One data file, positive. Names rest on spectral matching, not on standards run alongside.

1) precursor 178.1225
178.1225 100 C11H16NO+ precursor
174.9848 5
172.9521 3
155.9747 3
132.1033 2
121.0664 2 C8H9O+
120.0540 4
119.0493 45 C8H7O+
91.0547 13 C7H7+
88.0221 3
Annotation: Composition C11H16NO+; not identified further. RT = 201 s

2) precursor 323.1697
261.1354 4 C12H21O6+
224.9424 4
218.1134 13
217.1069 100 C10H17O5+
199.0989 5
174.0858 5
173.0810 61 C8H13O4+
155.0703 37 C8H11O3+
129.0562 10 C6H9O3+
111.0443 26 C6H7O2+
101.0611 5 C5H9O2+
Annotation: Composition C14H27O8+; not identified further. RT = 210 s

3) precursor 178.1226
178.1225 100 C11H16NO+ precursor
174.9848 5
172.9525 3
155.9743 3
132.1034 2
121.0663 2 C8H9O+
120.0525 5
119.0493 44 C8H7O+
91.0547 13 C7H7+
88.0219 3
Annotation: Composition C11H16NO+; not identified further. RT = 195 s

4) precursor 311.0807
311.0805 100 C12H15N4O4S+ precursor
246.1093 3
245.1030 13 C12H13N4O2+
236.0336 5
218.0263 8
157.0809 6
157.0166 4
156.0767 64 C6H10N3O2+
156.0113 47 C6H6NO2S+
155.0711 3 C8H11O3+
154.0633 3
108.0448 25 C6H6NO+
92.0499 8 C6H6N+
Annotation: Sulfadimethoxine, C12H14N4O4S, [M+H]+, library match (level 2). SMILES c1cc(N)ccc1S(=O)(=O)Nc1cc(OC)nc(OC)n1 The isomer Sulfadoxine (COc1ncnc(NS(=O)(=O)c2ccc(N)cc2)c1OC) fits about as well. RT = 209 s

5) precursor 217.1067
217.1065 90 C10H17O5+ precursor
199.0995 7 C10H15O4+
198.2246 4
194.9434 8
174.0866 7
173.0808 71 C8H13O4+
172.1330 4
156.0737 11
155.0702 100 C8H11O3+
129.0547 25 C6H9O3+
127.0755 6 C7H11O2+
111.0443 51 C6H7O2+
101.0601 13 C5H9O2+
89.0602 9 C4H9O2+
85.0653 4 C5H9O+
83.0860 4 C6H11+
83.0497 16 C5H7O+
Annotation: Composition C10H17O5+; not identified further. RT = 203 s

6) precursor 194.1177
194.1175 100 C11H16NO2+ precursor
136.0475 5
135.0440 49 C8H7O2+
114.1293 2
109.9602 3
107.0493 3 C7H7O+
89.0602 5
Annotation: Composition C11H16NO2+; not identified further. RT = 215 s

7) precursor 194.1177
194.1175 100 C11H16NO2+ precursor
191.0588 4
170.9736 3
136.0477 5
135.0440 49 C8H7O2+
114.1280 3
109.9601 2
107.0494 3 C7H7O+
89.0602 6
Annotation: Composition C11H16NO2+; not identified further. RT = 191 s

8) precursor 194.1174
194.1175 100 C11H16NO2+ precursor
191.0594 4
170.9755 3
170.0524 14
161.0470 14
156.0114 6
136.0474 5
135.0440 54 C8H7O2+
114.1294 3
109.9603 3
108.0447 6 C6H6NO+
107.0506 3 C7H7O+
93.0577 5
89.0602 8
Annotation: Composition C11H16NO2+; not identified further. RT = 204 s.
Ranked candidates for C11H16NO2 [M]+: (4-carboxyphenyl)methyl-trimethylazanium, C[N+](C)(C)Cc1ccc(C(=O)O)cc1 0.15 | C[N+](C)(C)CC(=O)c1ccc(O)cc1 (in silico) 0.07 | none of these 0.78

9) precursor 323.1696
306.1538 10
218.1137 13
217.1070 100 C10H17O5+
199.0992 12
173.0807 60 C8H13O4+
155.0701 47 C8H11O3+
129.0557 9 C6H9O3+
111.0456 24 C6H7O2+
Annotation: Composition C14H27O8+; not identified further. Likely class: Fatty Acyls. RT = 185 s

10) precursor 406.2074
390.1917 28
390.1433 6
389.1801 96 C18H29O9+
345.1613 8
217.1099 22
173.0833 29 C8H13O4+
157.9970 5
156.0759 9
155.0701 100 C8H11O3+
113.0536 5
Annotation: Composition C18H32NO9+; not identified further. RT = 185 s

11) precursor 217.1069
217.1064 90 C10H17O5+ precursor
199.0963 7 C10H15O4+
194.9433 6
174.0841 8
173.0807 66 C8H13O4+
172.1331 5
156.0737 9
155.0701 100 C8H11O3+
129.0546 25 C6H9O3+
127.0753 6 C7H11O2+
111.0442 44 C6H7O2+
101.0602 12 C5H9O2+
89.0602 10 C4H9O2+
85.0653 4 C5H9O+
83.0497 17 C5H7O+
Annotation: Composition C10H17O5+; not identified further. RT = 215 s

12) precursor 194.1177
194.1174 100 C11H16NO2+ precursor
136.0491 5
135.0440 48 C8H7O2+
114.1292 3
113.9651 2
109.9601 2
107.0506 3 C7H7O+
89.0602 5
Annotation: Composition C11H16NO2+; not identified further. RT = 209 s

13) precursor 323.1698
261.1349 4 C12H21O6+
218.1127 6
217.1069 100 C10H17O5+
173.0807 55 C8H13O4+
155.0702 43 C8H11O3+
129.0561 15 C6H9O3+
111.0457 23 C6H7O2+
101.0608 4 C5H9O2+
89.0609 5 C4H9O2+
Annotation: Composition C14H27O8+; not identified further. RT = 217 s

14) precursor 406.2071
390.1829 29
389.1799 100 C18H29O9+
366.0981 6
217.1103 27
215.7720 4
173.0833 31
155.0723 77 C8H11O3+
118.0882 5
Annotation: Composition C18H32NO9+; not identified further. RT = 212 s

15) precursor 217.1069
217.1065 84 C10H17O5+ precursor
199.2248 8
199.0962 8 C10H15O4+
198.2215 22
194.9431 7
174.0841 8
173.0807 67 C8H13O4+
172.1327 5
156.0737 11
155.0701 100 C8H11O3+
129.0547 26 C6H9O3+
128.1437 5
127.0754 5 C7H11O2+
114.1276 4
111.0443 45 C6H7O2+
101.0600 12 C5H9O2+
89.0602 8 C4H9O2+
83.0497 16 C5H7O+
Annotation: Composition C10H17O5+; not identified further. RT = 209 s

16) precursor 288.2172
288.2166 100 C15H30NO4+ precursor
243.2150 9
242.2114 44 C14H28NO2+
198.2215 12 C13H28N+
196.2087 8 C13H26N+
158.1178 15 C8H16NO2+
128.1451 20 C8H18N+
114.0929 6 C6H12NO+
112.1124 7 C7H14N+
99.0820 5 C6H11O+
90.9771 13
81.0711 4 C6H9+
Annotation: Composition C15H30NO4+; not identified further. Likely class: Carboxylic acids and derivatives. RT = 191 s

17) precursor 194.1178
194.1175 100 C11H16NO2+ precursor
191.0586 3
170.9729 2
136.0474 5
135.0440 50 C8H7O2+
109.9590 3
107.0496 3 C7H7O+
89.0601 5
Annotation: Composition C11H16NO2+; not identified further. RT = 197 s

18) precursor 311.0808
311.0801 100 C12H15N4O4S+ precursor
288.9320 4
266.9132 5
265.1459 3
245.1062 14 C12H13N4O2+
236.0373 3
218.0250 5 C6H8N3O4S+
156.0766 65 C6H10N3O2+
156.0113 45 C6H6NO2S+
147.1033 3
123.1176 3
120.0825 3
108.0446 26 C6H6NO+
103.0763 4
101.0719 4
92.0503 4
87.0452 9
81.0710 3
Annotation: Sulfadimethoxine, C12H14N4O4S, [M+H]+, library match (level 2). SMILES COc1cc(NS(=O)(=O)c2ccc(N)cc2)nc(OC)n1. RT = 215 s

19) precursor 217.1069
217.1066 83 C10H17O5+ precursor
199.0963 8 C10H15O4+
194.9430 8
174.0842 7
173.0807 67 C8H13O4+
156.0735 10
155.0702 100 C8H11O3+
129.0546 21 C6H9O3+
127.0754 5 C7H11O2+
111.0443 41 C6H7O2+
101.0601 11 C5H9O2+
89.0601 8 C4H9O2+
83.0497 15 C5H7O+
Annotation: Composition C10H17O5+; not identified further. RT = 192 s

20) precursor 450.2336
434.2100 21
433.2065 82 C20H33O10+
389.1806 8 C18H29O9+
217.1069 18 C10H17O5+
173.0833 24
156.0759 10
155.0701 100 C8H11O3+
129.0561 4 C6H9O3+
127.0770 4 C7H11O2+
111.0456 13 C6H7O2+
83.0505 5 C5H7O+
Annotation: Composition C20H36NO10+; not identified further. Likely class: Carboxylic acids and derivatives. RT = 188 s

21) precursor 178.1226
178.1225 100 C11H16NO+ precursor
174.9849 5
172.9524 3
155.9766 4
132.1020 3
121.0664 2 C8H9O+
120.0527 5
119.0493 46 C8H7O+
91.0547 13 C7H7+
88.0220 3
Annotation: Composition C11H16NO+; not identified further. RT = 213 s

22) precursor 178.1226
178.1225 100 C11H16NO+ precursor
174.9874 6
172.9521 4
155.9769 4
132.1035 2
121.0664 2 C8H9O+
120.0527 5
119.0493 48 C8H7O+
91.0547 14 C7H7+
Annotation: Composition C11H16NO+; not identified further. RT = 189 s

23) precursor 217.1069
217.1065 86 C10H17O5+ precursor
199.0965 8 C10H15O4+
194.9433 9
174.0844 7
173.0808 68 C8H13O4+
156.0758 10
155.0702 100 C8H11O3+
129.0547 24 C6H9O3+
127.0771 6 C7H11O2+
111.0443 44 C6H7O2+
101.0601 13 C5H9O2+
89.0602 10 C4H9O2+
87.0446 4 C4H7O2+
83.0497 15 C5H7O+
Annotation: Composition C10H17O5+; not identified further. RT = 186 s

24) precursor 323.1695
261.1361 6 C12H21O6+
218.1135 13
217.1068 100 C10H17O5+
199.0989 6
174.0864 11
173.0809 59 C8H13O4+
155.0722 47 C8H11O3+
129.0564 10 C6H9O3+
111.0457 23 C6H7O2+
101.0608 4 C5H9O2+
89.0608 4 C4H9O2+
Annotation: Composition C14H27O8+; not identified further. RT = 200 s

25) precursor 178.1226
178.1225 100 C11H16NO+ precursor
174.9854 4
172.9527 3
155.9747 4
132.1034 2
121.0662 2 C8H9O+
120.0543 4
119.0493 43 C8H7O+
91.0547 14 C7H7+
88.0230 3
Annotation: Composition C11H16NO+; not identified further. RT = 207 s

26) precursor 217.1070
217.1066 82 C10H17O5+ precursor
199.0962 9 C10H15O4+
194.9430 9
174.0846 8
173.0808 71 C8H13O4+
172.1332 5
156.0736 11
155.0702 100 C8H11O3+
129.0547 24 C6H9O3+
127.0755 6 C7H11O2+
111.0443 44 C6H7O2+
101.0600 14 C5H9O2+
89.0602 8 C4H9O2+
83.0497 12 C5H7O+
Annotation: Composition C10H17O5+; not identified further. RT = 197 s

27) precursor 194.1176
194.1174 100 C11H16NO2+ precursor
170.9728 2
136.0491 6
135.0440 54 C8H7O2+
114.1281 3
109.9593 2
107.0493 3 C7H7O+
89.0602 6
Annotation: Composition C11H16NO2+; not identified further. RT = 185 s

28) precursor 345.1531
345.1521 100 C14H26NaO8+ precursor
341.7589 3
317.0897 11
316.0868 8
301.7143 3
250.9415 3
217.1089 5 C10H17O5+
173.0835 12 C8H13O4+
155.0703 19
151.0878 3
Annotation: Composition C14H26NaO8+; not identified further. This ion alone may not settle the call. RT = 216 s

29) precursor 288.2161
288.2167 100 C15H30NO4+ precursor
243.2144 6
242.2111 34 C14H28NO2+
196.2086 5 C13H26N+
158.1177 11 C8H16NO2+
129.1485 5
128.1435 62 C8H18N+
114.0929 4 C6H12NO+
99.0811 6 C6H11O+
90.9779 6
81.0704 8 C6H9+
Annotation: Composition C15H30NO4+; not identified further. RT = 203 s

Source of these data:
Instrument: Q Exactive
Study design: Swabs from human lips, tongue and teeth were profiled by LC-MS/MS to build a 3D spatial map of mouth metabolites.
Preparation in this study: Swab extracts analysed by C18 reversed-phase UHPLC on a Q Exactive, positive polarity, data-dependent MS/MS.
Run type: standard
Method: C18 RP-UHPLC, Q Exactive, positive mode
Title: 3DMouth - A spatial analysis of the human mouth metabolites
